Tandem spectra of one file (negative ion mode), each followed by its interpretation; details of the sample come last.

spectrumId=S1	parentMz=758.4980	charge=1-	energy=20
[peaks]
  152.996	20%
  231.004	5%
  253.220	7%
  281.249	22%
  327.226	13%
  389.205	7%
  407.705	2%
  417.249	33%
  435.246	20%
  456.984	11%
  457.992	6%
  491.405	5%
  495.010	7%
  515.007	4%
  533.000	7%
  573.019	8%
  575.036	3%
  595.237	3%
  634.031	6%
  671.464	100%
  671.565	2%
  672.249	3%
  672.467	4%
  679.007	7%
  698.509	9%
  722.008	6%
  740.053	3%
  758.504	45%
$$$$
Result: Ion formula C40H73NO10P-; adduct and structure open. Class: Glycerophospholipids. Confidence 0.99. Retention 708 s.
Assigned peaks: 152.996 C3H6O5P- | 281.249 C18H33O2- | 671.464 C37H68O8P- | 758.504 C40H73NO10P- precursor

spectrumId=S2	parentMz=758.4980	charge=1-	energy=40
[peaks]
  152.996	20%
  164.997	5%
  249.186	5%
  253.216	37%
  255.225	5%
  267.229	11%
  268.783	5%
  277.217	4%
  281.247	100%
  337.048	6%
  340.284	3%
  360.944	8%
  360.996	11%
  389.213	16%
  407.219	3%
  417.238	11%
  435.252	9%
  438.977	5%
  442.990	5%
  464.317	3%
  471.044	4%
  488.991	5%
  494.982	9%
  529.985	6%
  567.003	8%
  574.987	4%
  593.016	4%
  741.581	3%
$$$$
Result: Ion formula C40H73NO10P-; adduct and structure open. Class: Glycerophospholipids. Confidence 0.99. Retention 708 s.
Assigned peaks: 249.186 C16H25O2- | 253.216 C16H29O2- | 277.217 C18H29O2- | 281.247 C18H33O2- | 337.048 C15H14O7P- | 389.213 C29H27N-• | 435.252 C21H40O7P-

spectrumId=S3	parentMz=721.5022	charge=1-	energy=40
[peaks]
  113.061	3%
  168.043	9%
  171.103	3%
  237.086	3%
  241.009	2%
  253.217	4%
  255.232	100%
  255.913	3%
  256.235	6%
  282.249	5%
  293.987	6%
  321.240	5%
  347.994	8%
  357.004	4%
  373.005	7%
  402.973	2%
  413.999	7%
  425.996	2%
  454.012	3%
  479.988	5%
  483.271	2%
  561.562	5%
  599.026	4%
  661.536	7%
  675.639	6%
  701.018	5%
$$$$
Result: C38H74O10P-; most likely C38H75O10P as [M-H]-. No structure assigned. Class: Glycerophospholipids. Confidence 0.96. Retention 709 s.
Assigned peaks: 255.232 C16H31O2-

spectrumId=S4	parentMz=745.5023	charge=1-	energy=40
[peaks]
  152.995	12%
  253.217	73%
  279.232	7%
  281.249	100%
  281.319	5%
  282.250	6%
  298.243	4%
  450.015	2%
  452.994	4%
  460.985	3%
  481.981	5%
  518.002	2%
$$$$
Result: [M-H]- of PG 16:1_18:1, C40H75O10P (rule-based lipid annotation). Retention 711 s.
Assigned peaks: 152.995 C3H6O5P- | 253.217 C16H29O2- | 279.232 C18H31O2-

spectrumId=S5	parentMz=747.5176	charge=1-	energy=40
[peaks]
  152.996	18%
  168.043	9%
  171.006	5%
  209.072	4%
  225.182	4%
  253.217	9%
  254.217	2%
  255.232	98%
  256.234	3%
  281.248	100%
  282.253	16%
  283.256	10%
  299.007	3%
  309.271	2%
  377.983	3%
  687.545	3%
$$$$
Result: Head-group and chain ions give phosphatidylglycerol (or its isomer BMP): PG 16:0_18:1, C40H77O10P, [M-H]-. Retention 712 s.
Assigned peaks: 152.996 C3H6O5P- | 171.006 C3H8O6P- | 253.217 C16H29O2- | 255.232 C16H31O2- | 281.248 C18H33O2-

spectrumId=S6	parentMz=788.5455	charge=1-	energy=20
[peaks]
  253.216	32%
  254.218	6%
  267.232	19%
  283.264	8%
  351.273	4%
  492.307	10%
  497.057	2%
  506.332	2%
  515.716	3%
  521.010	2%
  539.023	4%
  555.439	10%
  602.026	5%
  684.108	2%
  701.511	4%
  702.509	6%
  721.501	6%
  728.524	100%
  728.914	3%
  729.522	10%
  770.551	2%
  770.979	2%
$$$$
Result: [M+HCOO]- of PC 16:1_17:1, C41H78NO8P (rule-based lipid annotation). Retention 715 s.
Assigned peaks: 253.216 C16H29O2- | 267.232 C17H31O2- | 283.264 C18H35O2- | 351.273 C18H39O6- | 492.307 C24H47NO7P- | 555.439 C29H64O7P- | 701.511 C39H74O8P- | 721.501 C38H74O10P- | 728.524 C40H75NO8P-

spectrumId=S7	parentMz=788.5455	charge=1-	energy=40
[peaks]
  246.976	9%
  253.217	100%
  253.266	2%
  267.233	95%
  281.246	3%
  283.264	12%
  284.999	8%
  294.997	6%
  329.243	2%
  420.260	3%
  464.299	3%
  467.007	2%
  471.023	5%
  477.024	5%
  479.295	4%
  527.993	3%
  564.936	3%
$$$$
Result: C42H79NO10P-; most likely C41H78NO8P as [M+HCOO]-. No structure assigned. Class: Glycerophospholipids. Confidence 0.96. Retention 715 s.
Assigned peaks: 253.217 C16H29O2- | 283.264 C18H35O2-

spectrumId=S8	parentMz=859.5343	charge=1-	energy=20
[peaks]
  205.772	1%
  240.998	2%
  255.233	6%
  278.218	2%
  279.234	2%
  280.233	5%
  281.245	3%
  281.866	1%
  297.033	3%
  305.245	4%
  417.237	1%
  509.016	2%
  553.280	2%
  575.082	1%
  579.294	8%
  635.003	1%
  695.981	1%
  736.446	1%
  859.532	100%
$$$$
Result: Unassigned. Retention 716 s.

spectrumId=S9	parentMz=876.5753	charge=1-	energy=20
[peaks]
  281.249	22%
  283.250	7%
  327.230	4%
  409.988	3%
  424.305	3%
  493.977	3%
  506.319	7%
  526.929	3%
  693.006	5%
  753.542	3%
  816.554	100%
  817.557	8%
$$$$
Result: Lipid: PC 18:1_22:6 (C48H82NO8P, [M+HCOO]-). Retention 717 s.
Assigned peaks: 816.554 C47H79NO8P-

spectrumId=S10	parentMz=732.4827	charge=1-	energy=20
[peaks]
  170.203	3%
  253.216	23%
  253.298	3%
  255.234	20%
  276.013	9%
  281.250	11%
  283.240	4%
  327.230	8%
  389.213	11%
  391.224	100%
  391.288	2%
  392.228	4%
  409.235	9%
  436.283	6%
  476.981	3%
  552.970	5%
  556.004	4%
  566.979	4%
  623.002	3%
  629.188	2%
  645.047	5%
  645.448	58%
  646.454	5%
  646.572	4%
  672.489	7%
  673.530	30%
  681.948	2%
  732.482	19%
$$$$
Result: Level 3: PS 16:0_16:1 | C38H72NO10P | [M-H]-. Retention 718 s.
Assigned peaks: 253.216 C16H29O2- | 327.230 C15H36O5P- | 391.224 C19H36O6P- | 409.235 C19H38O7P- | 436.283 C21H43NO6P- | 645.448 C35H66O8P- | 732.482 C38H71NO10P- precursor

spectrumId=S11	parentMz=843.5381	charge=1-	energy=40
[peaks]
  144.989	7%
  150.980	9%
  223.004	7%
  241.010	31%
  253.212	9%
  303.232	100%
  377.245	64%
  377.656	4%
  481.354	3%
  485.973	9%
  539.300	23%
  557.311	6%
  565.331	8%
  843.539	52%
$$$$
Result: Ion formula C45H80O12P-; adduct and structure open. Class: Glycerophospholipids. Confidence 1.00. Retention 722 s.
Assigned peaks: 150.980 C3H4O5P- | 303.232 C20H31O2- | 377.245 C19H38O5P- | 843.539 C45H80O12P- precursor

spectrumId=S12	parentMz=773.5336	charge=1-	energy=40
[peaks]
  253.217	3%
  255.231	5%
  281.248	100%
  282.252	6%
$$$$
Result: C42H78O10P-; most likely C42H79O10P as [M-H]-. No structure assigned. Class: Glycerophospholipids. Confidence 0.91. Retention 729 s.
Assigned peaks: 281.248 C18H33O2-

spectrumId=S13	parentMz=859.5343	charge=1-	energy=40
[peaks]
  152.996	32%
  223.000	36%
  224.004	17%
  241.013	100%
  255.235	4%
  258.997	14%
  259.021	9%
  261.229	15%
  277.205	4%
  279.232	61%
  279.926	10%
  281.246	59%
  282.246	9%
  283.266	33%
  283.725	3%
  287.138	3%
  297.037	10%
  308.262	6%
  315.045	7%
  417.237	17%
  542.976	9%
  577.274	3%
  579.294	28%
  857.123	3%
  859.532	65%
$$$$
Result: PI 18:1_18:2, C45H81O13P, [M-H]-; phosphatidylinositol by its class-specific fragments. Retention 729 s.
Assigned peaks: 152.996 C3H6O5P- | 223.000 C6H8O7P- | 259.021 C6H12O9P- | 279.232 C18H31O2- | 297.037 C9H14O9P- | 859.532 C45H80O13P- precursor

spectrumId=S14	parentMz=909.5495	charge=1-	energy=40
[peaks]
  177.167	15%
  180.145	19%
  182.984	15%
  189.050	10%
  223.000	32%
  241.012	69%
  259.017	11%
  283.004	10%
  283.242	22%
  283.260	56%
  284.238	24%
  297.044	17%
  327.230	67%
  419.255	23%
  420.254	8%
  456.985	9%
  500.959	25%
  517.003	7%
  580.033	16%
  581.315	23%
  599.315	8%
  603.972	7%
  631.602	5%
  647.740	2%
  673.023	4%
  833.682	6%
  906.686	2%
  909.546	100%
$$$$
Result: C49H82O13P-; most likely C49H83O13P as [M-H]-. No structure assigned. Confidence 0.99. Retention 730 s.
Assigned peaks: 182.984 C7H4O4P- | 223.000 C6H8O7P- | 241.012 C6H10O8P- | 283.242 C21H31- | 327.230 C15H36O5P- | 419.255 C21H40O6P- | 909.546 C49H82O13P- precursor

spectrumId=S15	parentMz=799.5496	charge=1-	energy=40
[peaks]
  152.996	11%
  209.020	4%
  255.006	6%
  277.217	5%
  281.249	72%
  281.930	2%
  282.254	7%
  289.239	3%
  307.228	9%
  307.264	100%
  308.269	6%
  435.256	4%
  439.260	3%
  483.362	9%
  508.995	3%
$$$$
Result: Level 3: PG 18:1_20:2 | C44H81O10P | [M-H]-. Retention 734 s.
Assigned peaks: 152.996 C3H6O5P- | 255.006 C10H8O6P- | 277.217 C18H29O2- | 281.249 C18H33O2- | 307.228 C19H31O3- | 307.264 C20H35O2-

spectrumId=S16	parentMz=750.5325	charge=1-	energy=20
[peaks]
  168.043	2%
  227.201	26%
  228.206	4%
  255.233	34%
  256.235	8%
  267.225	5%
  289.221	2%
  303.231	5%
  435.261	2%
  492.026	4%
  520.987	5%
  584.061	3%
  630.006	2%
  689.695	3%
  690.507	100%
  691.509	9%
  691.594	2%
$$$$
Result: Level 3: PC 14:0_16:0 | C38H76NO8P | [M+HCOO]-. Retention 734 s.
Assigned peaks: 227.201 C14H27O2- | 303.231 C20H31O2- | 690.507 C37H73NO8P-

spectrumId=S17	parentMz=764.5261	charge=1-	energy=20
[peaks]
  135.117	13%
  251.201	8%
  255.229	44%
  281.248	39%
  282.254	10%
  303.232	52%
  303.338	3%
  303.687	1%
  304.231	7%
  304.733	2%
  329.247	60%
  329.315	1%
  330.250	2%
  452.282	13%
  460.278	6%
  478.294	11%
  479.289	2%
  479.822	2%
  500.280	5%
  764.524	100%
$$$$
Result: C43H75NO8P-; most likely C43H76NO8P as [M-H]-. No structure assigned. Class: Glycerophospholipids. Confidence 0.96. Retention 742 s.
Assigned peaks: 135.117 C10H15- | 251.201 C16H27O2- | 281.248 C18H33O2- | 303.232 C20H31O2- | 329.247 C22H33O2- | 478.294 C23H45NO7P- | 764.524 C43H75NO8P- precursor

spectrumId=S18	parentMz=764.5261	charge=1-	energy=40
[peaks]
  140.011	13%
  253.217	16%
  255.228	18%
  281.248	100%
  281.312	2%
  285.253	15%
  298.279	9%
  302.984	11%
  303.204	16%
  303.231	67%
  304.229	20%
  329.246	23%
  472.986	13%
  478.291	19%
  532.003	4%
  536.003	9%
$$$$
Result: Level 3: PE 18:1_20:4 | C43H76NO8P | [M-H]-. Retention 742 s.
Assigned peaks: 140.011 C2H7NO4P- | 253.217 C16H29O2- | 281.248 C18H33O2- | 303.231 C20H31O2- | 329.246 C22H33O2- | 478.291 C23H45NO7P-

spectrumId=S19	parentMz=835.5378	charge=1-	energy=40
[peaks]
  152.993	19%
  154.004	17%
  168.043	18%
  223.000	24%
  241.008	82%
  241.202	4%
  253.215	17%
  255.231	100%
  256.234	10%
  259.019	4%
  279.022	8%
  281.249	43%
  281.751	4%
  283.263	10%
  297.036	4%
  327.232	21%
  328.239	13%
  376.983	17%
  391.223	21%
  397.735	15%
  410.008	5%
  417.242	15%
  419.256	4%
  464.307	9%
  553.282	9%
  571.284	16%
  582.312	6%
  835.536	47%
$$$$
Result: C43H80O13P-; most likely C43H81O13P as [M-H]-. No structure assigned. Class: Glycerophospholipids. Confidence 0.93. Retention 744 s.
Assigned peaks: 168.043 C8H8O4-• | 223.000 C6H8O7P- | 255.231 C16H31O2- | 281.249 C18H33O2- | 283.263 C18H35O2- | 327.232 C22H31O2- | 328.239 C22H32O2-• | 391.223 C19H36O6P- | 417.242 C28H33O3- | 419.256 C21H40O6P- | 835.536 C43H80O13P- precursor

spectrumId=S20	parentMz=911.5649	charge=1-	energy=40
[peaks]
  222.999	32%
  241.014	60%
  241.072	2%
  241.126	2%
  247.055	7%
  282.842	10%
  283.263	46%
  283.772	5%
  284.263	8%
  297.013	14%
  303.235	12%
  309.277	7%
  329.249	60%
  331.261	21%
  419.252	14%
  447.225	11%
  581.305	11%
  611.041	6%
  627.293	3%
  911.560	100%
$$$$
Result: C49H85O13P, [M-H]-: PI 18:0_22:5 or an isomer (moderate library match). Chain lengths come from the fragments; sn-positions and double-bond positions are open. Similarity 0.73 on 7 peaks. Retention 745 s.
Assigned peaks: 283.263 C18H35O2- | 911.560 C49H84O13P- precursor

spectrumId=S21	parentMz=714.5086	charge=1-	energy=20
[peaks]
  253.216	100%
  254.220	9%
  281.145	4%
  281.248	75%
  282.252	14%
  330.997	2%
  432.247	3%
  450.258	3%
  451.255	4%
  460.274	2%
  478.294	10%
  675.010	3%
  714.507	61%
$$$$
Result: C39H73NO8P-; most likely C39H74NO8P as [M-H]-. No structure assigned. Class: Glycerophospholipids. Confidence 0.97. Retention 750 s.
Assigned peaks: 253.216 C16H29O2- | 281.248 C18H33O2- | 478.294 C23H45NO7P- | 714.507 C39H73NO8P- precursor

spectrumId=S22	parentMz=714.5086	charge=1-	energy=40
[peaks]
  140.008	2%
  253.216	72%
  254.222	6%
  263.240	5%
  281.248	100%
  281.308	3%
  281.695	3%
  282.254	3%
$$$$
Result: C39H73NO8P-; most likely C39H74NO8P as [M-H]-. No structure assigned. Class: Glycerophospholipids. Confidence 0.98. Retention 750 s.
Assigned peaks: 253.216 C16H29O2- | 281.248 C18H33O2-

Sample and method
Instrument: Agilent 6560 Ion Mobility
Run details: method: negative mode, DDA, reversed phase lipidomics; run type: pooled QC; material: Kidney; chromatography: Reversed phase; Thermo Hypersil GOLD aQ (100 x 2.1mm,1.9um)
Study: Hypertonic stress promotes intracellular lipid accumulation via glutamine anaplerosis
